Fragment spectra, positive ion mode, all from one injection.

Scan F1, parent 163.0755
163.0753 27 C10H11O2+ precursor
145.0396 2
140.0296 12
123.0406 4
118.0350 12
107.0490 2
106.0369 4
105.0335 100 C7H5O+
100.0243 37
82.0140 6
Result: The ion is C10H11O2+. Elutes at 332 s.
Structure candidates, most likely first: Benzoylacetone, CC(=O)CC(=O)c1ccccc1 as [M+H]+ (0.30); Allyl benzoate, C=CCOC(=O)c1ccccc1 as [M+H]+ (0.07); 3-hydroxypropyl benzoate, O=C(OCCCO)c1ccccc1 as [M+H-H2O]+ (0.05); 2-hydroxypropyl benzoate, CC(O)COC(=O)c1ccccc1 as [M+H-H2O]+ (0.04); other (0.54)

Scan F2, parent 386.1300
386.1286 100 C18H20N5O3S+ precursor
256.9227 5
231.1233 34 C12H15N4O+
230.1162 21 C12H14N4O+•
229.1084 65 C12H13N4O+
70.0654 18 C4H8N+
61.9808 4
Result: C18H20N5O3S+; most likely C18H19N5O3S as [M+H]+. No structure assigned. Likely class: Benzene and substituted derivatives. Elutes at 342 s.
Structure candidates for C18H19N5O3S [M+H]+, most likely first: Nc1ccc(S(=O)(=O)Nc2nc3ccccc3nc2N2CCOCC2)cc1 (0.11); other (0.89)

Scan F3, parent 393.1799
307.0492 2
288.1371 20 C12H22N3O3S+
260.1422 5 C11H22N3O2S+
205.1181 10 C8H17N2O4+
189.0693 55
161.0743 7 C6H13N2OS+
157.0974 10 C7H13N2O2+
129.1021 15 C6H13N2O+
116.0531 2
104.0528 21 C4H10NS+
87.0553 2
72.0810 100 C4H10N+
56.0499 6 C3H6N+
Result: C15H29N4O6S+; most likely C15H28N4O6S as [M+H]+. No structure assigned. Likely class: Polypeptides. Elutes at 327 s.
Structure candidates for C15H28N4O6S [M+H]+, most likely first: CSCCC(N)C(=O)NCC(=O)NC(C(=O)NC(CO)C(=O)O)C(C)C (in silico) (0.21); other (0.79)

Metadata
Source given for the study: food fermentation metagenome
Instrument: Q Exactive
Preparation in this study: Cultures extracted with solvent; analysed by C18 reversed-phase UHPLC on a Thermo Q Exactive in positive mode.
Method: C18 RP-UHPLC positive, Q Exactive
Title: cheese cultures - Jan 2018
Accession: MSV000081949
